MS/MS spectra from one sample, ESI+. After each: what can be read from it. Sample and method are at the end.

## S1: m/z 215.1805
20-100%	173.1326 [C13H17+] 215.1796 [C16H23+ precursor]
5-20%	131.0858 [C10H11+] 133.1015 [C10H13+] 145.1016 [C11H13+] 159.1171 [C12H15+]
0-5%	57.0709 [C4H9+] 81.0709 [C6H9+] 93.0707 [C7H9+] 95.0862 [C7H11+] 105.0337 107.0862 [C8H11+] 117.0703 [C9H9+] 119.0854 [C9H11+] 121.1017 [C9H13+] 147.1167 180.0853 187.1483 [C14H19+]
Annotation: The ion is C16H23+. Retention 2059 s.

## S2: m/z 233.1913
20-100%	67.0552 [C5H7+] 81.0707 [C6H9+] 95.0862 [C7H11+] 109.1016 [C8H13+] 121.1015 [C9H13+] 133.1013 [C10H13+] 135.1169 [C10H15+] 215.1795 233.1900 [C16H25O+ precursor]
5-20%	93.0706 [C7H9+] 107.0860 [C8H11+] 119.0859 [C9H11+] 123.1171 [C9H15+] 147.1169 [C11H15+] 151.1118 [C10H15O+] 159.1168 [C12H15+] 163.1117 [C11H15O+] 191.1795
Annotation: The ion is C16H25O+. Retention 2047 s.

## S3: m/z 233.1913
20-100%	67.0552 [C5H7+] 81.0707 [C6H9+] 95.0862 [C7H11+] 109.1017 [C8H13+] 121.1016 [C9H13+] 133.1014 [C10H13+] 135.1171 [C10H15+] 215.1796 233.1901 [C16H25O+ precursor]
5-20%	93.0706 [C7H9+] 95.0498 [C6H7O+] 107.0861 [C8H11+] 119.0859 [C9H11+] 123.1172 [C9H15+] 147.1169 [C11H15+] 151.1120 [C10H15O+] 159.1170 [C12H15+] 191.1794
Annotation: The ion is C16H25O+. Retention 2057 s.

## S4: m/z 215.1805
20-100%	173.1327 [C13H17+] 215.1796 [C16H23+ precursor]
5-20%	119.0857 [C9H11+] 131.0856 [C10H11+] 133.1014 [C10H13+] 145.1012 [C11H13+] 159.1168 [C12H15+]
0-5%	81.0704 [C6H9+] 91.0547 [C7H7+] 95.0861 [C7H11+] 105.0705 [C8H9+] 107.0861 [C8H11+] 117.0702 [C9H9+] 121.1016 [C9H13+] 141.0143 147.1171 [C11H15+] 152.9127 187.1493 [C14H19+]
Annotation: The ion is C16H23+. Retention 2061 s.

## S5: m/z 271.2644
20-100%	57.0709 [C4H9+] 69.0708 [C5H9+] 71.0864 [C5H11+] 103.0760 [C5H11O2+] 271.2631 [C17H35O2+ precursor]
5-20%	55.0552 [C4H7+] 81.0705 [C6H9+] 83.0864 [C6H11+] 85.1020 [C6H13+] 89.0604 95.0861 [C7H11+] 97.0653 [C6H9O+] 97.1019 [C7H13+] 117.0914 [C6H13O2+] 125.0965 [C8H13O+] 131.1068 [C7H15O2+] 135.1166 149.1326 [C11H17+]
Annotation: Ion C17H35O2+, likely [M+H]+ of C17H34O2; structure open. Likely class: Fatty Acyls. Retention 2063 s.
Chance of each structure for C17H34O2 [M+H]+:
  Methyl hexadecanoate, CCCCCCCCCCCCCCCC(=O)OC (0.38)
  other (0.62)

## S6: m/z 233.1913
20-100%	67.0552 [C5H7+] 81.0707 [C6H9+] 95.0862 [C7H11+] 109.1017 [C8H13+] 121.1015 [C9H13+] 133.1013 [C10H13+] 135.1170 [C10H15+] 215.1795 233.1899 [C16H25O+ precursor]
5-20%	93.0705 [C7H9+] 95.0498 [C6H7O+] 105.0704 [C8H9+] 107.0860 [C8H11+] 119.0858 [C9H11+] 123.1171 [C9H15+] 147.1169 [C11H15+] 159.1169 [C12H15+] 163.1119 [C11H15O+]
Annotation: The ion is C16H25O+. Retention 2060 s.

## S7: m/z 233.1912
20-100%	67.0552 [C5H7+] 81.0707 [C6H9+] 95.0862 [C7H11+] 109.1017 [C8H13+] 121.1015 [C9H13+] 133.1013 [C10H13+] 135.1170 [C10H15+] 215.1795 233.1900 [C16H25O+ precursor]
5-20%	93.0705 [C7H9+] 107.0861 [C8H11+] 119.0859 [C9H11+] 123.1172 [C9H15+] 131.0858 [C10H11+] 147.1169 [C11H15+] 159.1171 [C12H15+] 163.1118 [C11H15O+] 191.1793
Annotation: The ion is C16H25O+. Retention 2053 s.

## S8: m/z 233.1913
20-100%	67.0552 [C5H7+] 81.0707 [C6H9+] 95.0862 [C7H11+] 109.1017 [C8H13+] 121.1015 [C9H13+] 133.1013 [C10H13+] 135.1169 [C10H15+] 215.1796 233.1900 [C16H25O+ precursor]
5-20%	93.0706 [C7H9+] 105.0704 [C8H9+] 107.0861 [C8H11+] 119.0860 [C9H11+] 123.1172 [C9H15+] 147.1169 [C11H15+] 151.1117 [C10H15O+] 159.1169 [C12H15+] 163.1118 [C11H15O+]
Annotation: The ion is C16H25O+. Retention 2063 s.

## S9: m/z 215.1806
20-100%	173.1328 [C13H17+] 215.1795 [C16H23+ precursor]
5-20%	119.0860 [C9H11+] 131.0856 [C10H11+] 133.1013 [C10H13+] 145.1012 [C11H13+] 159.1171 [C12H15+]
0-5%	81.0704 [C6H9+] 91.0545 [C7H7+] 93.0705 [C7H9+] 95.0862 [C7H11+] 105.0335 105.0705 [C8H9+] 107.0858 [C8H11+] 117.0704 [C9H9+] 121.1014 [C9H13+] 147.1166 187.1480
Annotation: The ion is C16H23+. Retention 2057 s.

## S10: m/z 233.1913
20-100%	67.0552 [C5H7+] 81.0707 [C6H9+] 95.0862 [C7H11+] 109.1017 [C8H13+] 121.1015 [C9H13+] 133.1013 [C10H13+] 135.1169 [C10H15+] 215.1794 233.1899 [C16H25O+ precursor]
5-20%	93.0705 [C7H9+] 107.0861 [C8H11+] 119.0859 [C9H11+] 123.1172 [C9H15+] 147.1169 [C11H15+] 151.1118 [C10H15O+] 159.1168 [C12H15+] 163.1118 [C11H15O+] 191.1795
Annotation: The ion is C16H25O+. Retention 2048 s.

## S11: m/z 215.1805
20-100%	173.1329 [C13H17+] 215.1795 [C16H23+ precursor]
5-20%	117.0702 [C9H9+] 131.0855 [C10H11+] 133.1015 [C10H13+] 145.1012 [C11H13+] 159.1169 [C12H15+]
0-5%	93.0706 [C7H9+] 95.0862 [C7H11+] 107.0861 [C8H11+] 115.0120 119.0859 [C9H11+] 121.1008 135.1173 [C10H15+] 147.1175 [C11H15+] 187.1483 [C14H19+] 205.2137
Annotation: The ion is C16H23+. Retention 2051 s.

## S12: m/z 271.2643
20-100%	57.0710 [C4H9+] 71.0865 [C5H11+] 103.0760 [C5H11O2+] 117.0914 [C6H13O2+] 271.2632 [C17H35O2+ precursor]
5-20%	55.0552 [C4H7+] 69.0709 [C5H9+] 81.0705 [C6H9+] 83.0863 [C6H11+] 85.1020 [C6H13+] 89.0604 95.0860 [C7H11+] 97.0655 [C6H9O+] 97.1017 [C7H13+] 109.1018 [C8H13+] 135.1174 [C10H15+]
0-5%	73.0657 [C4H9O+] 111.0810 [C7H11O+]
Annotation: Ion C17H35O2+, likely [M+H]+ of C17H34O2; structure open. Likely class: Fatty Acyls. Retention 2054 s.
Chance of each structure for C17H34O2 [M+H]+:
  Methyl hexadecanoate, CCCCCCCCCCCCCCCC(=O)OC (0.38)
  other (0.62)

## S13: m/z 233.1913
20-100%	67.0552 [C5H7+] 81.0707 [C6H9+] 95.0862 [C7H11+] 109.1017 [C8H13+] 121.1015 [C9H13+] 133.1013 [C10H13+] 135.1170 [C10H15+] 215.1795 233.1900 [C16H25O+ precursor]
5-20%	93.0705 [C7H9+] 95.0498 [C6H7O+] 107.0861 [C8H11+] 119.0858 [C9H11+] 123.1171 [C9H15+] 147.1169 [C11H15+] 159.1169 [C12H15+] 163.1118 [C11H15O+] 191.1793
Annotation: The ion is C16H25O+. Retention 2051 s.

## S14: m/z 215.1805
20-100%	159.1173 [C12H15+] 173.1328 [C13H17+] 215.1795 [C16H23+ precursor]
5-20%	119.0856 [C9H11+] 131.0860 [C10H11+] 133.1018 [C10H13+] 145.1012 [C11H13+]
0-5%	81.0708 [C6H9+] 86.9628 105.0346 121.1016 [C9H13+] 142.9680
Annotation: The ion is C16H23+. Retention 2044 s.

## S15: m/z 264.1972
20-100%	134.0604 [C8H8NO+] 148.0758 [C9H10NO+] 246.1857 [C16H24NO+] 264.1961 [C16H26NO2+ precursor]
0-5%	253.7953
Annotation: Ion C16H26NO2+, likely [M+H]+ of C16H25NO2; structure open. Retention 2058 s.

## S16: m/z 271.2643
20-100%	57.0710 [C4H9+] 69.0708 [C5H9+] 71.0864 [C5H11+] 103.0760 [C5H11O2+] 117.0915 [C6H13O2+] 271.2632 [C17H35O2+ precursor]
5-20%	55.0554 [C4H7+] 73.0657 [C4H9O+] 81.0708 [C6H9+] 83.0864 [C6H11+] 85.1019 [C6H13+] 93.0708 [C7H9+] 95.0863 [C7H11+] 97.0655 [C6H9O+] 97.1020 [C7H13+] 121.1017 [C9H13+] 125.0967 [C8H13O+] 135.1169 [C10H15+]
Annotation: Ion C17H35O2+, likely [M+H]+ of C17H34O2; structure open. Likely class: Fatty Acyls. Retention 2050 s.
Chance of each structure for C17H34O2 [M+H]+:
  Methyl hexadecanoate, CCCCCCCCCCCCCCCC(=O)OC (0.38)
  other (0.62)

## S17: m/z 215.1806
20-100%	173.1329 [C13H17+] 215.1796 [C16H23+ precursor]
5-20%	131.0855 [C10H11+] 133.1011 [C10H13+] 145.1015 [C11H13+] 159.1166
0-5%	67.0552 [C5H7+] 81.0706 [C6H9+] 93.0709 [C7H9+] 95.0863 [C7H11+] 105.0703 [C8H9+] 117.0703 [C9H9+] 119.0858 [C9H11+] 121.1016 [C9H13+] 147.1172 [C11H15+] 187.1489 [C14H19+]
Annotation: The ion is C16H23+. Retention 2050 s.

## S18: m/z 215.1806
20-100%	173.1326 [C13H17+] 215.1795 [C16H23+ precursor]
5-20%	119.0859 [C9H11+] 121.1015 [C9H13+] 131.0857 [C10H11+] 133.1012 [C10H13+] 145.1012 [C11H13+] 159.1169 [C12H15+]
0-5%	81.0707 [C6H9+] 91.0050 95.0859 [C7H11+] 105.0704 [C8H9+] 107.0862 [C8H11+] 117.0704 [C9H9+] 135.0843 186.8612
Annotation: The ion is C16H23+. Retention 2048 s.

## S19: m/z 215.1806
20-100%	173.1328 [C13H17+] 215.1796 [C16H23+ precursor]
5-20%	131.0858 [C10H11+] 133.1012 [C10H13+] 145.1015 [C11H13+] 159.1172 [C12H15+]
0-5%	95.0864 [C7H11+] 105.0343 105.0711 [C8H9+] 117.0709 [C9H9+] 119.0861 [C9H11+]
Annotation: The ion is C16H23+. Retention 2045 s.

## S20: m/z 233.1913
20-100%	67.0552 [C5H7+] 81.0707 [C6H9+] 95.0862 [C7H11+] 109.1017 [C8H13+] 121.1015 [C9H13+] 133.1014 [C10H13+] 135.1170 [C10H15+] 215.1795 233.1900 [C16H25O+ precursor]
5-20%	83.0864 [C6H11+] 93.0706 [C7H9+] 107.0861 [C8H11+] 119.0859 [C9H11+] 123.1172 [C9H15+] 147.1169 [C11H15+] 159.1170 [C12H15+] 163.1117 [C11H15O+] 189.1638
Annotation: The ion is C16H25O+. Retention 2056 s.

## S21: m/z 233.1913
20-100%	67.0552 [C5H7+] 81.0707 [C6H9+] 95.0862 [C7H11+] 109.1017 [C8H13+] 121.1015 [C9H13+] 133.1013 [C10H13+] 135.1170 [C10H15+] 215.1795 233.1900 [C16H25O+ precursor]
5-20%	93.0706 [C7H9+] 107.0860 [C8H11+] 119.0859 [C9H11+] 123.1171 [C9H15+] 147.1170 [C11H15+] 151.1119 [C10H15O+] 159.1169 [C12H15+] 163.1118 [C11H15O+] 191.1796 [C14H23+]
Annotation: The ion is C16H25O+. Retention 2050 s.

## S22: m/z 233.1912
20-100%	67.0552 [C5H7+] 81.0707 [C6H9+] 95.0862 [C7H11+] 109.1017 [C8H13+] 121.1016 [C9H13+] 133.1014 [C10H13+] 135.1170 [C10H15+] 215.1794 233.1900 [C16H25O+ precursor]
5-20%	83.0863 [C6H11+] 93.0706 [C7H9+] 107.0860 [C8H11+] 119.0859 [C9H11+] 123.1172 [C9H15+] 147.1169 [C11H15+] 159.1169 [C12H15+] 163.1119 [C11H15O+] 191.1797 [C14H23+]
Annotation: The ion is C16H25O+. Retention 2062 s.

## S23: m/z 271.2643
20-100%	57.0710 [C4H9+] 71.0864 [C5H11+] 103.0759 [C5H11O2+] 117.0914 [C6H13O2+] 271.2632 [C17H35O2+ precursor]
5-20%	55.0552 [C4H7+] 69.0709 [C5H9+] 73.0656 [C4H9O+] 81.0705 [C6H9+] 83.0863 [C6H11+] 85.1019 [C6H13+] 95.0862 [C7H11+] 97.0652 [C6H9O+] 97.1019 [C7H13+] 111.0809 [C7H11O+] 131.1065 [C7H15O2+] 135.1167 [C10H15+]
0-5%	109.1016 [C8H13+]
Annotation: Ion C17H35O2+, likely [M+H]+ of C17H34O2; structure open. Retention 2045 s.
Chance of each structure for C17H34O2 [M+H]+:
  Methyl hexadecanoate, CCCCCCCCCCCCCCCC(=O)OC (0.38)
  other (0.62)

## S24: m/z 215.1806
20-100%	173.1329 [C13H17+] 215.1797 [C16H23+ precursor]
5-20%	95.0861 [C7H11+] 117.0699 [C9H9+] 119.0861 [C9H11+] 131.0857 [C10H11+] 133.1014 [C10H13+] 145.1012 [C11H13+] 159.1173 [C12H15+] 187.1481
0-5%	79.0549 [C6H7+] 91.0553 [C7H7+] 99.0668 107.0863 [C8H11+] 109.1011 [C8H13+] 109.9693 121.1010 [C9H13+] 147.1163
Annotation: The ion is C16H23+. Retention 2056 s.

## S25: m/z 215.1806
20-100%	173.1327 [C13H17+] 215.1795 [C16H23+ precursor]
5-20%	119.0858 [C9H11+] 131.0857 [C10H11+] 133.1015 [C10H13+] 145.1012 [C11H13+] 159.1167
0-5%	81.0704 [C6H9+] 93.0707 [C7H9+] 95.0865 [C7H11+] 105.0708 [C8H9+] 117.0699 [C9H9+] 121.1015 [C9H13+] 135.1167 [C10H15+] 147.1176 [C11H15+] 179.0819 187.1491 [C14H19+] 198.9456
Annotation: The ion is C16H23+. Retention 2054 s.

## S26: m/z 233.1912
20-100%	67.0552 [C5H7+] 81.0707 [C6H9+] 95.0862 [C7H11+] 109.1017 [C8H13+] 121.1015 [C9H13+] 133.1013 [C10H13+] 135.1170 [C10H15+] 215.1796 233.1900 [C16H25O+ precursor]
5-20%	93.0705 [C7H9+] 95.0499 [C6H7O+] 107.0861 [C8H11+] 119.0859 [C9H11+] 123.1172 [C9H15+] 147.1169 [C11H15+] 159.1170 [C12H15+] 163.1117 [C11H15O+] 191.1794
Annotation: The ion is C16H25O+. Retention 2044 s.

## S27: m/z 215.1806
20-100%	173.1327 [C13H17+] 215.1796 [C16H23+ precursor]
5-20%	95.0862 [C7H11+] 119.0861 [C9H11+] 133.1013 [C10H13+] 145.1015 [C11H13+] 159.1169 [C12H15+]
0-5%	52.9462 55.0551 [C4H7+] 67.0553 [C5H7+] 91.0549 [C7H7+] 105.0706 [C8H9+] 107.0859 [C8H11+] 109.1014 [C8H13+] 110.0608 131.0859 [C10H11+] 187.1487 [C14H19+] 194.9433
Annotation: The ion is C16H23+. Retention 2053 s.

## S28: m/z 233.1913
20-100%	67.0552 [C5H7+] 81.0707 [C6H9+] 95.0862 [C7H11+] 109.1016 [C8H13+] 121.1015 [C9H13+] 133.1013 [C10H13+] 135.1169 [C10H15+] 215.1795 233.1900 [C16H25O+ precursor]
5-20%	93.0706 [C7H9+] 95.0498 [C6H7O+] 105.0704 [C8H9+] 107.0860 [C8H11+] 119.0859 [C9H11+] 123.1172 [C9H15+] 147.1170 [C11H15+] 159.1169 [C12H15+] 163.1117 [C11H15O+]
Annotation: The ion is C16H25O+. Retention 2054 s.

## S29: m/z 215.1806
20-100%	215.1793 [C16H23+ precursor]
5-20%	119.0860 [C9H11+] 131.0858 [C10H11+] 133.1017 [C10H13+] 145.1012 [C11H13+] 159.1164 173.1326 [C13H17+]
0-5%	91.0550 [C7H7+] 92.9246 95.0861 [C7H11+] 105.0703 [C8H9+] 117.0704 [C9H9+] 121.1014 [C9H13+] 187.1488 [C14H19+] 190.8373
Annotation: The ion is C16H23+. Retention 2047 s.

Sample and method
Source: Streptomyces coelicolor
Acquired on: Diones UltiMate 3000
Study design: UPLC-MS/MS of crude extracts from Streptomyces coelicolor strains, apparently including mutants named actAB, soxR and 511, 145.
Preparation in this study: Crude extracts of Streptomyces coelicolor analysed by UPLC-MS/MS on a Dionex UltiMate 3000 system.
Title: Streptomyces data August 2019
